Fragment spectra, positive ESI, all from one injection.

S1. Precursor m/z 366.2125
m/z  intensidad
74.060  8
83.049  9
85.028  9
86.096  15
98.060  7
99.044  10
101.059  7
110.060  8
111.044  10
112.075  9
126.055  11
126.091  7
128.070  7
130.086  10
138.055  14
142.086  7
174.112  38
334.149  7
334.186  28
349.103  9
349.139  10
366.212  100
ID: Likely formula C16H31NO8 ([M+H]+, ion C16H32NO8+). (p = 0.95). Retention 1.9 min.
Peak formulas, by exact mass: 74.060 C3H8NO+; 83.049 C5H7O+; 85.028 C4H5O2+; 86.096 C5H12N+; 98.060 C5H8NO+; 99.044 C5H7O2+; 101.059 C5H9O2+; 110.060 C6H8NO+; 111.044 C6H7O2+; 112.075 C6H10NO+; 126.055 C6H8NO2+; 126.091 C7H12NO+; 128.070 C6H10NO2+; 130.086 C6H12NO2+; 138.055 C7H8NO2+; 142.086 C7H12NO2+; 174.112 C8H16NO3+; 334.186 C15H28NO7+; 366.212 C16H32NO8+ (precursor)

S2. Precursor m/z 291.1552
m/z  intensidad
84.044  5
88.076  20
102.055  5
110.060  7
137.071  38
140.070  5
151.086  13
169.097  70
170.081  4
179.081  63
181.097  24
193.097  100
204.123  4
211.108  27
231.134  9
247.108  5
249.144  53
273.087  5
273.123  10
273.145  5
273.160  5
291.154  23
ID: Likely formula C12H22N2O6 ([M+H]+, ion C12H23N2O6+). (p = 0.95). Retention 1.5 min.
Peak formulas, by exact mass: 84.044 C4H6NO+; 88.076 C4H10NO+; 102.055 C4H8NO2+; 110.060 C6H8NO+; 137.071 C7H9N2O+; 140.070 C7H10NO2+; 151.086 C8H11N2O+; 169.097 C8H13N2O2+; 170.081 C8H12NO3+; 179.081 C9H11N2O2+; 181.097 C9H13N2O2+; 193.097 C10H13N2O2+; 204.123 C9H18NO4+; 211.108 C10H15N2O3+; 231.134 C10H19N2O4+; 249.144 C10H21N2O5+; 273.145 C12H21N2O5+; 291.154 C12H23N2O6+ (precursor)

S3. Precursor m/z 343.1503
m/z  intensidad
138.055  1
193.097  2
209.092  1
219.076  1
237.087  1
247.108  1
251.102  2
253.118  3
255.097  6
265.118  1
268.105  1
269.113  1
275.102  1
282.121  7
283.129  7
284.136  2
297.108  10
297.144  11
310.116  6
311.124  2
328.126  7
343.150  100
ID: Likely formula C15H22N2O7 ([M+H]+, ion C15H23N2O7+). Likely class: Carboxylic acids and derivatives. (p = 1.00). Retention 1.5 min.
Peak formulas, by exact mass: 138.055 C7H8NO2+; 193.097 C10H13N2O2+; 209.092 C10H13N2O3+; 237.087 C11H13N2O4+; 247.108 C13H15N2O3+; 251.102 C12H15N2O4+; 253.118 C12H17N2O4+; 255.097 C11H15N2O5+; 265.118 C13H17N2O4+; 268.105 C12H16N2O5+•; 269.113 C12H17N2O5+; 275.102 C14H15N2O4+; 282.121 C13H18N2O5+•; 283.129 C13H19N2O5+; 284.136 C13H20N2O5+•; 297.108 C13H17N2O6+; 297.144 C14H21N2O5+; 310.116 C14H18N2O6+•; 311.124 C14H19N2O6+; 328.126 C14H20N2O7+•; 343.150 C15H23N2O7+ (precursor)

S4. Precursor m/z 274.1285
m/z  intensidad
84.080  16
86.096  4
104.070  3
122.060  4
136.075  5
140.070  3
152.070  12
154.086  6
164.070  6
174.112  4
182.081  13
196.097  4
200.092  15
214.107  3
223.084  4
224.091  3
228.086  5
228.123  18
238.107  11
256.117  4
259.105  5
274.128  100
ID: Likely formula C12H19NO6 ([M+H]+, ion C12H20NO6+). (p = 0.91). Retention 1.9 min.
Peak formulas, by exact mass: 84.080 C5H10N+; 86.096 C5H12N+; 104.070 C4H10NO2+; 122.060 C7H8NO+; 136.075 C8H10NO+; 140.070 C7H10NO2+; 152.070 C8H10NO2+; 154.086 C8H12NO2+; 164.070 C9H10NO2+; 174.112 C8H16NO3+; 182.081 C9H12NO3+; 196.097 C10H14NO3+; 200.092 C9H14NO4+; 214.107 C10H16NO4+; 223.084 C11H13NO4+•; 224.091 C11H14NO4+; 228.086 C10H14NO5+; 228.123 C11H18NO4+; 238.107 C12H16NO4+; 256.117 C12H18NO5+; 259.105 C11H17NO6+•; 274.128 C12H20NO6+ (precursor)
Ranked candidates for C12H19NO6 [M+H]+: Mycosporine-GABA, COC1=C(NCCCC(=O)O)CC(O)(CO)CC1=O: 0.37; something else: 0.63

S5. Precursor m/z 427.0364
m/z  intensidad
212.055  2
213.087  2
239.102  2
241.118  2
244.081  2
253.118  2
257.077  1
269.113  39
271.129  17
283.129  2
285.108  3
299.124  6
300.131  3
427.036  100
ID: Not annotated. Retention 2.0 min.

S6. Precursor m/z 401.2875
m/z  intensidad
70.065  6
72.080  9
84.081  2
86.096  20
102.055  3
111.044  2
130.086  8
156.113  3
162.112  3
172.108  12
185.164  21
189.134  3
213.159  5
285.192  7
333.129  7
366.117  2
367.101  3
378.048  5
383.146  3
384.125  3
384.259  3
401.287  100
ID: Likely formula C18H36N6O4 ([M+H]+, ion C18H37N6O4+). Likely class: Polypeptides. (p = 0.98). Retention 1.9 min.
Peak formulas, by exact mass: 70.065 C4H8N+; 72.080 C4H10N+; 84.081 C5H10N+; 86.096 C5H12N+; 102.055 C4H8NO2+; 111.044 C6H7O2+; 130.086 C6H12NO2+; 156.113 C7H14N3O+; 162.112 C7H16NO3+; 172.108 C7H14N3O2+; 185.164 C10H21N2O+; 189.134 C7H17N4O2+; 213.159 C11H21N2O2+; 285.192 C13H25N4O3+; 384.259 C18H34N5O4+; 401.287 C18H37N6O4+ (precursor)

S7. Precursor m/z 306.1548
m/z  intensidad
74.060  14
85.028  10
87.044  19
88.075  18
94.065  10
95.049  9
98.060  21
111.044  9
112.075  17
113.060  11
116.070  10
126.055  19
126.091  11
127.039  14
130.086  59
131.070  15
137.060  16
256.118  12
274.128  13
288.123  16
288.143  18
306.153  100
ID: Composition C13H24NO7+; not identified further. (p = 0.99). Retention 1.6 min.
Peak formulas, by exact mass: 74.060 C3H8NO+; 85.028 C4H5O2+; 87.044 C4H7O2+; 88.075 C4H10NO+; 94.065 C6H8N+; 95.049 C6H7O+; 98.060 C5H8NO+; 111.044 C6H7O2+; 112.075 C6H10NO+; 113.060 C6H9O2+; 116.070 C5H10NO2+; 126.055 C6H8NO2+; 126.091 C7H12NO+; 127.039 C6H7O3+; 130.086 C6H12NO2+; 131.070 C6H11O3+; 137.060 C8H9O2+; 256.118 C12H18NO5+; 274.128 C12H20NO6+; 288.143 C13H22NO6+; 306.153 C13H24NO7+ (precursor)

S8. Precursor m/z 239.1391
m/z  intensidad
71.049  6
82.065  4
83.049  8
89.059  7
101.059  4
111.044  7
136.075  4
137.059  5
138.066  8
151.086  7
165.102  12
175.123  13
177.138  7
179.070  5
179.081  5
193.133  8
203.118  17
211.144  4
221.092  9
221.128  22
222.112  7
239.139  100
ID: Likely formula C12H18N2O3 ([M+H]+, ion C12H19N2O3+). (p = 0.83). Retention 2.0 min.
Peak formulas, by exact mass: 71.049 C4H7O+; 82.065 C5H8N+; 83.049 C5H7O+; 101.059 C5H9O2+; 111.044 C6H7O2+; 136.075 C8H10NO+; 137.059 C8H9O2+; 151.086 C8H11N2O+; 165.102 C9H13N2O+; 175.123 C11H15N2+; 177.138 C11H17N2+; 179.070 C10H11O3+; 179.081 C9H11N2O2+; 193.133 C11H17N2O+; 203.118 C12H15N2O+; 211.144 C11H19N2O2+; 221.128 C12H17N2O2+; 222.112 C12H16NO3+; 239.139 C12H19N2O3+ (precursor)

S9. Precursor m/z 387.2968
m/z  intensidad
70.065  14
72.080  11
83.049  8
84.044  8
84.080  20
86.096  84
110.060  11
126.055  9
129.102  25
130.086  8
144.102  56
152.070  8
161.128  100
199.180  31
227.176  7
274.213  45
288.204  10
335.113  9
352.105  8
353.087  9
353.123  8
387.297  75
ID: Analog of isoleucylisoleucyllysine (CCC(C)C(N)C(=O)NC(C(=O)NC(CCCCN)C(=O)O)C(C)CC); mass difference +14.0157, +CH2. Likely C19H38N4O4, observed as [M+H]+. The formula is firmer than the structure. Retention 2.2 min.
Peak formulas, by exact mass: 70.065 C4H8N+; 72.080 C4H10N+; 84.044 C4H6NO+; 84.080 C5H10N+; 86.096 C5H12N+; 129.102 C6H13N2O+; 130.086 C6H12NO2+; 144.102 C7H14NO2+; 161.128 C7H17N2O2+; 199.180 C11H23N2O+; 227.176 C12H23N2O2+; 274.213 C13H28N3O3+; 387.297 C19H39N4O4+ (precursor)

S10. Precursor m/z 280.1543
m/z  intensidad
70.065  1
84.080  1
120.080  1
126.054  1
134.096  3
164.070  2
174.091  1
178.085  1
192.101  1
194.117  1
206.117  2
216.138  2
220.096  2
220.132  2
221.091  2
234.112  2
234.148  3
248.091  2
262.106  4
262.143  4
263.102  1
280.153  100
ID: Composition C15H22NO4+; not identified further. (p = 0.95). Retention 1.7 min.
Peak formulas, by exact mass: 70.065 C4H8N+; 84.080 C5H10N+; 120.080 C8H10N+; 126.054 C6H8NO2+; 134.096 C9H12N+; 164.070 C9H10NO2+; 174.091 C11H12NO+; 178.085 C10H12NO2+; 192.101 C11H14NO2+; 194.117 C11H16NO2+; 206.117 C12H16NO2+; 216.138 C14H18NO+; 220.096 C12H14NO3+; 220.132 C13H18NO2+; 234.112 C13H16NO3+; 234.148 C14H20NO2+; 262.143 C15H20NO3+; 280.153 C15H22NO4+ (precursor)

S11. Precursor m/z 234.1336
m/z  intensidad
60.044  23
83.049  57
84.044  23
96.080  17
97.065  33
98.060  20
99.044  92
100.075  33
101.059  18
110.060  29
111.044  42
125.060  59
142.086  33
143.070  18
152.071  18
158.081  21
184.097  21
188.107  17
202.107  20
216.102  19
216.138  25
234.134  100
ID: Likely formula C10H19NO5 ([M+H]+, ion C10H20NO5+). Likely class: Organooxygen compounds. (p = 0.94). Retention 1.7 min.
Peak formulas, by exact mass: 60.044 C2H6NO+; 83.049 C5H7O+; 84.044 C4H6NO+; 96.080 C6H10N+; 97.065 C6H9O+; 98.060 C5H8NO+; 99.044 C5H7O2+; 100.075 C5H10NO+; 101.059 C5H9O2+; 110.060 C6H8NO+; 111.044 C6H7O2+; 125.060 C7H9O2+; 142.086 C7H12NO2+; 143.070 C7H11O3+; 152.071 C8H10NO2+; 158.081 C7H12NO3+; 184.097 C9H14NO3+; 202.107 C9H16NO4+; 234.134 C10H20NO5+ (precursor)

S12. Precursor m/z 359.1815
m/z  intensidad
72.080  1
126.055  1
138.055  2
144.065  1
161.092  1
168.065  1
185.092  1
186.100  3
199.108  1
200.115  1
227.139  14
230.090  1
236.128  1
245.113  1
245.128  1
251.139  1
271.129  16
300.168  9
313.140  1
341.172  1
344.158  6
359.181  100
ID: Likely formula C16H26N2O7 ([M+H]+, ion C16H27N2O7+). (p = 0.73). Retention 2.0 min.
Peak formulas, by exact mass: 72.080 C4H10N+; 126.055 C6H8NO2+; 138.055 C7H8NO2+; 144.065 C6H10NO3+; 161.092 C6H13N2O3+; 168.065 C8H10NO3+; 185.092 C8H13N2O3+; 199.108 C9H15N2O3+; 227.139 C11H19N2O3+; 236.128 C13H18NO3+; 245.113 C10H17N2O5+; 245.128 C14H17N2O2+; 251.139 C13H19N2O3+; 271.129 C12H19N2O5+; 300.168 C14H24N2O5+•; 313.140 C14H21N2O6+; 344.158 C15H24N2O7+•; 359.181 C16H27N2O7+ (precursor)

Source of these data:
Mass spectrometer: Orbitrap Fusion Lumos
Sample: material: algal extract mixed with marine dissolved organic matter; method: positive mode, MS2, Orbitrap Fusion Lumos
Data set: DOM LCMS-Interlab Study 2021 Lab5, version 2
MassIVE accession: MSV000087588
